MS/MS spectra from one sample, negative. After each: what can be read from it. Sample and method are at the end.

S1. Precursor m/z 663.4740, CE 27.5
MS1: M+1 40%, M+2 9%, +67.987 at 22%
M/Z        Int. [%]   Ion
78.960     8.8        O3P-
82.942     3.9
83.939     3.9
91.972     8.2
91.978     10.3
118.837    5.1
168.044    38.3       C4H11NO4P-
603.356    4.9
603.451    100.0      C32H64N2O6P-
619.439    7.2        C33H64O8P-
Best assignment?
Level 3: SM 28:1;O2 | C33H67N2O6P | [M+HCOO]-. tR 287 s.

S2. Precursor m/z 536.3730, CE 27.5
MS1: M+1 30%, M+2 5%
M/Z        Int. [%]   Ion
91.974     2.7
161.068    1.4
181.008    1.4
224.070    9.7        C7H15NO5P-
239.964    1.5
242.081    1.6
311.258    2.3
311.296    100.0      C20H39O2-
501.741    1.4
536.372    8.2        C27H55NO7P- (precursor)
Best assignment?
Ion C27H55NO7P-, likely [M-H]- of C27H56NO7P; structure open. Class: Glycerophospholipids. tR 291 s.
Ranked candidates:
0.48 CCCCCCCCCCCCCCCCCCCC(=O)OCC(O)COP(=O)(O)OCCN(C)C as [M-H]-
0.04 CCCCCCCCCCCCCCCCCCOC(=O)CC(O)COP(=O)(O)OCC[N+](C)(C)C as [M-H]-
0.48 something else

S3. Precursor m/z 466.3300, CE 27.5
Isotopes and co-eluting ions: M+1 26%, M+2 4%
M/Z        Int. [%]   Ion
78.959     9.9        O3P-
91.974     2.9
105.855    1.0
106.012    1.0
168.044    12.3       C4H11NO4P-
269.249    4.5        C17H33O2-
377.247    10.1       C19H38O5P-
395.256    3.1        C19H40O6P-
440.156    1.4
466.331    100.0      C23H49NO6P- (precursor)
Annotation?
Ion C23H49NO6P-, likely [M-H]- of C23H50NO6P; structure open. tR 218 s.

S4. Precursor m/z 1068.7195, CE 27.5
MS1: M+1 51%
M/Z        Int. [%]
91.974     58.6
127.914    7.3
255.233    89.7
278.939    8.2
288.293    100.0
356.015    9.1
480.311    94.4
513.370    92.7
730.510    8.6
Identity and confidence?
No confident match or formula. tR 194 s.

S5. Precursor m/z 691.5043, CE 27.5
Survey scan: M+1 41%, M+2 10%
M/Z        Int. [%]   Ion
78.959     12.7       O3P-
122.986    1.1
168.044    45.1       C4H11NO4P-
631.483    100.0      C34H68N2O6P-
Annotation?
Lipid SM 30:1;O2 (C35H71N2O6P, [M+HCOO]-); chains and positions are not fixed. tR 344 s.

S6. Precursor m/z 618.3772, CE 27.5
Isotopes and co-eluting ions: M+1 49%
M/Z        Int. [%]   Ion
67.021     2.6
91.973     8.3
94.913     3.3
140.105    3.0
224.070    9.1        C7H15NO5P-
313.292    3.3
333.280    100.0      C22H37O2-
333.321    3.7
424.276    3.9
558.357    17.8       C29H53NO7P-
Which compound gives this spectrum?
LPC 22:3, C30H56NO7P, [M+HCOO]-; lysophosphatidylcholine by its class-specific fragments. The chain is known only by its carbons and double bonds. tR 232 s.

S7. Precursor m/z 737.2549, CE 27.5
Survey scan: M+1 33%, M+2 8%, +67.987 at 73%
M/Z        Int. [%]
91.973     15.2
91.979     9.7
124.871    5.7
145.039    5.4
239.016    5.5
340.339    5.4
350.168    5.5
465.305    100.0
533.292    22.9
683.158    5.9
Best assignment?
Unknown. tR 308 s.

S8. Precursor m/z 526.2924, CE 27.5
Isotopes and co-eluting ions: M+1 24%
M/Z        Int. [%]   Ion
91.977     7.0
140.013    8.5        C2H7NO4P-
196.039    32.5       C5H11NO5P-
214.050    10.8
231.212    4.0
255.233    15.3       C16H31O2-
285.260    32.2       C21H33-
329.249    100.0      C22H33O2-
329.289    4.5        C23H37O-
526.298    6.7        C27H45NO7P- (precursor)
What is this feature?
Level 3: LPE 22:5 | C27H46NO7P | [M-H]-. Double-bond position and branching are not determined. tR 184 s.

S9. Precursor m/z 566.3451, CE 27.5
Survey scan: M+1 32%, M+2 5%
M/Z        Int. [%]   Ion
224.070    1.9
242.081    2.8
281.249    100.0      C18H33O2-
506.325    10.5       C25H49NO7P-
What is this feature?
Ion C27H53NO9P-, likely [M+HCOO]- of C26H52NO7P; structure open. Class: Glycerophospholipids. tR 188 s.

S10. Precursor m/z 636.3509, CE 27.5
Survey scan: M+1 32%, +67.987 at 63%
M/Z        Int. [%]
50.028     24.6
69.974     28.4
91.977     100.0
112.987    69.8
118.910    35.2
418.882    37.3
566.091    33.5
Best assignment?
Ion C28H54F3NO9P-, likely [M+CF3COO]- of C26H54NO7P; structure open. Class: Glycerophospholipids. This ion alone may not settle the call. tR 253 s.

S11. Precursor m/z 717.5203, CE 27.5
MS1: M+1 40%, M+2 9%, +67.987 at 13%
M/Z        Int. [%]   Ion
78.960     12.6       O3P-
90.012     5.0
91.975     15.6
168.044    58.0       C4H11NO4P-
180.188    5.1
657.498    100.0      C36H70N2O6P-
708.139    6.1
Best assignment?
Lipid: SM 32:2;O2 (C37H73N2O6P, [M+HCOO]-). tR 359 s.

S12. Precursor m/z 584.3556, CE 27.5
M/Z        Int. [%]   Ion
89.025     100.0      C3H5O3-
91.973     3.1
91.978     2.9
152.997    4.4        C3H6O5P-
222.019    2.5
254.043    2.9
255.234    16.2       C16H31O2-
285.260    5.4        C21H33-
329.249    22.4
480.311    4.5        C23H47NO7P-
Which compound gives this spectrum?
Ion formula C27H55NO10P-; adduct and structure open. This ion alone may not settle the call. tR 181 s.

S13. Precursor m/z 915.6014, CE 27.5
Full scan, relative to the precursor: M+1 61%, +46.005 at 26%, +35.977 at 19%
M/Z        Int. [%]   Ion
91.974     51.9
205.160    27.1       C14H21O-
277.181    100.0      C17H25O3-
313.678    14.0
389.232    69.3
437.255    16.9       C24H37O7-
479.266    38.5       C26H39O8-
607.398    92.1       C38H55O6-
697.432    38.9       C41H61O9-
915.593    29.9       C56H83O10- (precursor)
Annotation?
Ion C56H83O10-, likely [M-H]- of C56H84O10; structure open. Class: Benzene and substituted derivatives. tR 320 s.
Ranked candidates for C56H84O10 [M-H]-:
0.55 CC(C)(C)c1cc(CCC(=O)OCC(CO)(COC(=O)CCc2cc(C(C)(C)C)c(O)c(C(C)(C)C)c2)COC(=O)CCc2cc(C(C)(C)C)c(O)c(C(C)(C)C)c2)cc(C(C)(C)C)c1O
0.45 something else

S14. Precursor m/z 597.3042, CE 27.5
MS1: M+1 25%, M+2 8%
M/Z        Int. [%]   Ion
91.976     42.6
125.145    7.4
152.997    63.6       C3H6O5P-
241.013    46.6
281.249    100.0      C18H33O2-
315.048    25.4
597.305    85.8       C27H50O12P- (precursor)
Which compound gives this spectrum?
LPI 18:1, C27H51O12P, [M-H]-; lysophosphatidylinositol by its class-specific fragments. The chain is known only by its carbons and double bonds. tR 181 s.

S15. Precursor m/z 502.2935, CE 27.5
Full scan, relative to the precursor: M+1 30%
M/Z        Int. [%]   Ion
78.959     1.0
91.977     2.4
140.013    1.6
196.039    10.8       C5H11NO5P-
214.050    3.1
219.898    1.0
305.249    100.0      C20H33O2-
322.386    1.1
469.556    1.0
502.295    6.6        C25H45NO7P- (precursor)
What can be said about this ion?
LPE 20:3, C25H46NO7P, [M-H]-; lysophosphatidylethanolamine by its class-specific fragments. Double-bond position and branching are not determined. tR 180 s.

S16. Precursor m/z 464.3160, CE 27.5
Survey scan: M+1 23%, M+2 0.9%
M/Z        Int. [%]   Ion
78.960     12.4       O3P-
91.974     6.0
96.961     9.3
140.013    18.6       C2H7NO4P-
196.039    44.9       C5H11NO5P-
212.943    3.3
248.759    3.5
267.269    15.6       C18H35O-
403.264    7.6        C21H40O5P-
464.315    100.0      C23H47NO6P- (precursor)
What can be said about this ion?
Ion formula C23H47NO6P-; adduct and structure open. Class: Glycerophospholipids. tR 265 s.

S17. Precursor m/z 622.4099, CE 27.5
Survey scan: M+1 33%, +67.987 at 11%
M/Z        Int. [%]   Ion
91.973     10.8
91.978     5.9
196.956    4.6
224.070    11.3       C7H15NO5P-
337.312    100.0      C22H41O2-
562.390    32.7       C29H57NO7P-
614.407    5.7
Identity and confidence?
Level 3: LPC 22:1 | C30H60NO7P | [M+HCOO]-. Double-bond position and branching are not determined. tR 292 s.

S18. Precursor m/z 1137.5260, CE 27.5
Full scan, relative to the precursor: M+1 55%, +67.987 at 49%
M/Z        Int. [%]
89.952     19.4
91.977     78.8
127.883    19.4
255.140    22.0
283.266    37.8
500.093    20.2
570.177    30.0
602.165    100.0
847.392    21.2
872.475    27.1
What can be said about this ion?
Unknown. tR 232 s.

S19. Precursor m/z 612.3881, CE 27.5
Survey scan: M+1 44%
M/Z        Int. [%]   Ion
87.009     1.0
89.025     100.0      C3H5O3-
91.974     7.6
224.070    1.1
283.264    18.8       C18H35O2-
508.341    7.1        C25H51NO7P-
What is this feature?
Ion formula C29H59NO10P-; adduct and structure open. This ion alone may not settle the call. tR 242 s.

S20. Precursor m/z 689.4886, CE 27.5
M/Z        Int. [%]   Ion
78.959     20.6       O3P-
91.973     40.5
168.044    59.9       C4H11NO4P-
197.823    15.2
224.917    15.4
629.464    100.0      C34H66N2O6P-
630.400    17.3
Best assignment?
SM 30:2;O2, C35H69N2O6P, [M+HCOO]-; sphingomyelin by its class-specific fragments. Sum composition; the individual chains are not resolved. tR 301 s.

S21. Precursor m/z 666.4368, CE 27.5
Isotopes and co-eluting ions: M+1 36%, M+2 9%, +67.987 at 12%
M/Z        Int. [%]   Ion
91.978     1.4
168.044    1.6
199.171    100.0      C12H23O2-
224.071    1.3
424.249    2.9
606.413    4.9        C31H61NO8P-
Identity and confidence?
Level 3: PC 12:0_12:0 | C32H64NO8P | [M+HCOO]-. tR 291 s.

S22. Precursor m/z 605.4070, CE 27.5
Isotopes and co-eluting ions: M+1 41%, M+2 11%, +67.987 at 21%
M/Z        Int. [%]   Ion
59.014     20.6       C2H3O2-
71.014     13.0       C3H3O2-
75.009     24.0       C2H3O3-
85.030     36.6       C4H5O2-
99.010     20.2       C4H3O3-
113.026    100.0      C5H5O3-
163.078    31.9       C10H11O2-
175.026    22.1       C6H7O6-
429.374    27.1       C29H49O2-
605.407    67.2       C35H57O8- (precursor)
What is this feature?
Ion formula C35H57O8-; adduct and structure open. tR 342 s.

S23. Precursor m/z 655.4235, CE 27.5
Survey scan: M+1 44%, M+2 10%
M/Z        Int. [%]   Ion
59.014     58.3       C2H3O2-
177.078    6.9        C7H13O5-
205.160    17.0       C14H21O-
219.088    4.8        C9H15O6-
259.171    8.3        C17H23O2-
277.181    100.0      C17H25O3-
347.223    69.8       C21H31O4-
395.245    13.3       C22H35O6-
437.254    86.8       C24H37O7-
655.422    56.8       C39H59O8- (precursor)
Best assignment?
Ion C39H59O8-, likely [M-H]- of C39H60O8; structure open. Class: Benzene and substituted derivatives. tR 282 s.
Ranked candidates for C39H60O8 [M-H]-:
0.58 CC(C)(C)c1cc(CCC(=O)OCC(CO)(CO)COC(=O)CCc2cc(C(C)(C)C)c(O)c(C(C)(C)C)c2)cc(C(C)(C)C)c1O
0.42 something else

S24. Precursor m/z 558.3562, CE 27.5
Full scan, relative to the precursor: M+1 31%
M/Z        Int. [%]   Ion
89.043     14.3
91.973     14.4
120.962    4.6
167.106    4.3
224.070    12.1       C7H15NO5P-
283.264    78.4       C18H35O2-
333.280    100.0      C22H37O2-
402.132    5.1
558.359    6.0        C29H53NO7P- (precursor)
Annotation?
Ion formula C29H53NO7P-; adduct and structure open. This ion alone may not settle the call. tR 232 s.

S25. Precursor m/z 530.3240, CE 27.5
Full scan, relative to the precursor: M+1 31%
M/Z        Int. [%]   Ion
59.014     1.3
78.959     2.3
91.978     1.2
168.044    1.8
224.070    13.2       C7H15NO5P-
242.080    3.8
255.233    1.1
261.261    2.2
305.249    100.0      C20H33O2-
530.326    4.4        C27H49NO7P- (precursor)
Identity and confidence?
Ion formula C27H49NO7P-; adduct and structure open. Class: Glycerophospholipids. tR 188 s.

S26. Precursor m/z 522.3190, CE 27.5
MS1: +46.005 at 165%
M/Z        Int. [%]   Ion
91.973     9.9
91.978     4.3
108.854    4.8
152.997    9.7        C3H6O5P-
160.943    4.2
186.104    5.2
238.050    7.2
283.265    100.0      C18H35O2-
297.281    11.2       C19H37O2-
522.322    14.0       C25H49NO8P- (precursor)
Best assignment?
Ion C25H49NO8P-, likely [M-H]- of C25H50NO8P; structure open. Class: Glycerophospholipids. tR 240 s.
Ranked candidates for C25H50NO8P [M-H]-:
0.49 CCCCCCCCCCCCCCCCCC(=O)OCC(O)COP(=O)(O)OCCNC(C)=O
0.51 something else

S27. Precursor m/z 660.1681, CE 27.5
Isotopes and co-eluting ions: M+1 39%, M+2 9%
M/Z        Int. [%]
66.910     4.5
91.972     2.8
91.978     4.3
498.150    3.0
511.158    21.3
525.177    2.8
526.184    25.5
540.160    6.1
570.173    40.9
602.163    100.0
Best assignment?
No confident match or formula. tR 221 s.

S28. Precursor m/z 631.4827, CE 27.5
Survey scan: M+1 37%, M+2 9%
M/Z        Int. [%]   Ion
56.931     1.2
78.959     29.2       O3P-
91.974     5.8
168.044    94.3       C4H11NO4P-
168.065    2.2
250.082    1.5
315.903    1.6
631.483    100.0      C34H68N2O6P- (precursor)
What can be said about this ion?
Lipid SM 29:1;O2 (C34H69N2O6P, [M-H]-); chains and positions are not fixed. tR 344 s.

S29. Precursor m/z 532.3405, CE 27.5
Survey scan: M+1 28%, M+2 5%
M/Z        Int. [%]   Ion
78.959     1.5
168.044    1.4
224.070    9.6        C7H15NO5P-
242.080    2.2
307.265    100.0      C20H35O2-
532.341    6.7        C27H51NO7P- (precursor)
Which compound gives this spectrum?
Ion formula C27H51NO7P-; adduct and structure open. This ion alone may not settle the call. tR 210 s.

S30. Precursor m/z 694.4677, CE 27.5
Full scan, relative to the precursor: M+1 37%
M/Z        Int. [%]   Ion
91.973     3.3
91.979     2.8
168.045    3.2
171.140    10.0       C10H19O2-
199.171    100.0      C12H23O2-
227.202    58.4       C14H27O2-
227.225    2.5
255.234    2.8
452.278    3.1
634.444    7.1        C33H65NO8P-
What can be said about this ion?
PC 12:0_14:0, C34H68NO8P, [M+HCOO]-; phosphatidylcholine by its class-specific fragments. tR 353 s.

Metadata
Source: Mus musculus
MS platform: Thermo Q Exactive Orbitrap
Material: blood plasma
Treatment: vehicle
Medium: linoleic acid-enriched diet
This injection: chromatography: Reversed phase; Thermo Acclaim C30 (150 x 2.1mm,3um); sample source: Plasma; diet: LA
Title: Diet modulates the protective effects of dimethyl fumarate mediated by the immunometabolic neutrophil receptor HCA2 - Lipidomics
